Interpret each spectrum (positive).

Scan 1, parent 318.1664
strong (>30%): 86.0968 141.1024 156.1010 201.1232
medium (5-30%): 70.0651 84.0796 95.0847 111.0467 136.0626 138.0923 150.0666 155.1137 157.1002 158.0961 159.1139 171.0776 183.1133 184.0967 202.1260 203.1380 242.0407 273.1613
Likely formula C13H23N3O6 ([M+H]+, ion C13H24N3O6+). Confidence 0.95. Retention time: 0.7 min.
Ranked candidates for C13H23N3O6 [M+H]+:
- Asp-Leu-Ala, CC(C)CC(NC(=O)C(N)CC(=O)O)C(=O)NC(C)C(=O)O (0.08)
- Asp-Ile-Ala, CCC(C)C(NC(=O)C(N)CC(=O)O)C(=O)NC(C)C(=O)O (0.07)
- not listed (0.85)
Annotated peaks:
- 70.0651 = C4H8N+
- 84.0796 = C5H10N+
- 86.0968 = C5H12N+
- 95.0847 = C7H11+
- 138.0923 = C8H12NO+
- 141.1024 = C7H13N2O+
- 150.0666 = C7H8N3O+
- 156.1010 = C8H14NO2+
- 157.1002 = C12H13+
- 158.0961 = C11H12N+
- 159.1139 = C7H15N2O2+
- 171.0776 = C7H11N2O3+
- 183.1133 = C9H15N2O2+
- 184.0967 = C9H14NO3+
- 201.1232 = C9H17N2O3+
- 203.1380 = C9H19N2O3+

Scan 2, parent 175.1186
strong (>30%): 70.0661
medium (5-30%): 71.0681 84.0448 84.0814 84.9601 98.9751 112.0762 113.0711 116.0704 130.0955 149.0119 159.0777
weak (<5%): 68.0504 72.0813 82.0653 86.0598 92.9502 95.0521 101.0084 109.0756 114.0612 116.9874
Ion formula C6H15N4O2+; adduct and structure open. Class: Carboxylic acids and derivatives. Confidence 1.00. Retention time: 0.2 min.
Ranked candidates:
- Arginine, NC(N)=NCCCC(N)C(=O)O as [M+H]+ (0.38)
- 2-amino-5-(iminomethylideneamino)pentanoic acid, N=C=NCCCC(N)C(=O)O as [M+NH4]+ (0.05)
- not listed (0.57)
Annotated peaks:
- 68.0504 = C4H6N+
- 70.0661 = C4H8N+
- 84.0448 = C4H6NO+
- 84.0814 = C5H10N+
- 86.0598 = C4H8NO+
- 113.0711 = C5H9N2O+
- 116.0704 = C5H10NO2+

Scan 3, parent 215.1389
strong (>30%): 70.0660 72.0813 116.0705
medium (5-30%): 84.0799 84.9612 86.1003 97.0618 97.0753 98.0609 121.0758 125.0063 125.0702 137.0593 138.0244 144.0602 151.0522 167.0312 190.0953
Likely formula C10H18N2O3 ([M+H]+, ion C10H19N2O3+). Class: Carboxylic acids and derivatives. Confidence 0.95. Retention time: 0.5 min.
Annotated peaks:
- 70.0660 = C4H8N+
- 72.0813 = C4H10N+
- 84.0799 = C5H10N+
- 97.0753 = C5H9N2+
- 98.0609 = C5H8NO+
- 116.0705 = C5H10NO2+
- 121.0758 = C7H9N2+
- 125.0702 = C6H9N2O+
- 137.0593 = C8H9O2+

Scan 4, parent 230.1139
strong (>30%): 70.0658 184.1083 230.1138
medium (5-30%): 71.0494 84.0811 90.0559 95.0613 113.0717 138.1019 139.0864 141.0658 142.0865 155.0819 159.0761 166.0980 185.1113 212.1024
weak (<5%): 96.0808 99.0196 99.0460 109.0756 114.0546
Likely formula C9H15N3O4 ([M+H]+, ion C9H16N3O4+). Class: Carboxylic acids and derivatives. Confidence 0.92. Retention time: 0.4 min.
Annotated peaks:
- 70.0658 = C4H8N+
- 71.0494 = C4H7O+
- 84.0811 = C5H10N+
- 90.0559 = C3H8NO2+
- 95.0613 = C5H7N2+
- 96.0808 = C6H10N+
- 99.0196 = C3H3N2O2+
- 109.0756 = C6H9N2+
- 113.0717 = C5H9N2O+
- 114.0546 = C5H8NO2+
- 138.1019 = C7H12N3+
- 139.0864 = C7H11N2O+
- 141.0658 = C6H9N2O2+
- 142.0865 = C7H12NO2+
- 155.0819 = C7H11N2O2+
- 159.0761 = C6H11N2O3+
- 166.0980 = C8H12N3O+
- 184.1083 = C8H14N3O2+
- 212.1024 = C9H14N3O3+
- 230.1138 = precursor

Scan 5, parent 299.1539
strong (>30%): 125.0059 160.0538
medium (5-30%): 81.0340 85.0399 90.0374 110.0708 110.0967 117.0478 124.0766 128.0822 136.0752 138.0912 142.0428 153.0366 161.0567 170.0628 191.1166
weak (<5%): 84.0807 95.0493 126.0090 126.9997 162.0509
Likely formula C13H22N4O2S ([M+H]+, ion C13H23N4O2S+). Class: Organonitrogen compounds. Confidence 0.91. Retention time: 0.4 min.
Annotated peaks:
- 81.0340 = C5H5O+
- 84.0807 = C5H10N+
- 85.0399 = C3H5N2O+
- 90.0374 = C3H8NS+
- 95.0493 = C6H7O+
- 110.0708 = C5H8N3+
- 110.0967 = C7H12N+
- 117.0478 = C4H9N2S+
- 124.0766 = C7H10NO+
- 125.0059 = C6H5OS+
- 128.0822 = C5H10N3O+
- 136.0752 = C8H10NO+
- 138.0912 = C8H12NO+
- 142.0428 = C5H8N3S+
- 153.0366 = C8H9OS+
- 160.0538 = C5H10N3OS+
- 170.0628 = C8H12NOS+
- 191.1166 = C11H15N2O+

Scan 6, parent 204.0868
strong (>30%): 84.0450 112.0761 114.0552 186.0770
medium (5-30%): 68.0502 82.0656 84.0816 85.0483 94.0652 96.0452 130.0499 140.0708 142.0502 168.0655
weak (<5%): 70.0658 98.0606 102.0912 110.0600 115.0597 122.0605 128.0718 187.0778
Ion formula C8H14NO5+; adduct and structure open. Class: Carboxylic acids and derivatives. Confidence 1.00. Retention time: 0.3 min.
Annotated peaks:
- 68.0502 = C4H6N+
- 82.0656 = C5H8N+
- 84.0450 = C4H6NO+
- 84.0816 = C5H10N+
- 94.0652 = C6H8N+
- 96.0452 = C5H6NO+
- 98.0606 = C5H8NO+
- 112.0761 = C6H10NO+
- 114.0552 = C5H8NO2+
- 122.0605 = C7H8NO+
- 130.0499 = C5H8NO3+
- 140.0708 = C7H10NO2+
- 142.0502 = C6H8NO3+
- 168.0655 = C8H10NO3+
- 186.0770 = C8H12NO4+

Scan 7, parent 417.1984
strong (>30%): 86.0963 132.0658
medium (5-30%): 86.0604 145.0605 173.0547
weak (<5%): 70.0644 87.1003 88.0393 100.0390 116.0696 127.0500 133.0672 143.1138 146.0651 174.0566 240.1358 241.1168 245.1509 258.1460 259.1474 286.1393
Likely formula C17H28N4O8 ([M+H]+, ion C17H29N4O8+). Confidence 0.92. Retention time: 1.1 min.
Annotated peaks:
- 86.0604 = C4H8NO+
- 86.0963 = C5H12N+
- 132.0658 = C5H10NO3+
- 145.0605 = C5H9N2O3+
- 173.0547 = C6H9N2O4+
- 258.1460 = C11H20N3O4+

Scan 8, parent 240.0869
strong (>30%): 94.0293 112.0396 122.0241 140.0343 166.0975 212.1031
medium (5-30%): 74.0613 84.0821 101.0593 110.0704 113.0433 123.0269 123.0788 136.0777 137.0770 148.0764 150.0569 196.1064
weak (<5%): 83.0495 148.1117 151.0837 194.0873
Likely formula C11H13NO5 ([M+H]+, ion C11H14NO5+). Class: Pyridines and derivatives. Confidence 0.95. Retention time: 0.4 min.
Annotated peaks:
- 74.0613 = C3H8NO+
- 83.0495 = C5H7O+
- 84.0821 = C5H10N+
- 94.0293 = C5H4NO+
- 101.0593 = C5H9O2+
- 112.0396 = C5H6NO2+
- 122.0241 = C6H4NO2+
- 140.0343 = C6H6NO3+
- 148.0764 = C9H10NO+

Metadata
Source: Homo sapiens
Acquired on: maXis
Study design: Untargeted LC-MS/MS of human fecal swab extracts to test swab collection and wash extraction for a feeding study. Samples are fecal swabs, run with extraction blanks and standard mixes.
Material: feces (swab extract)
Extract: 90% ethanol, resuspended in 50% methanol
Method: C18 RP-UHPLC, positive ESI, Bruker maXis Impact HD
Project: feeding study
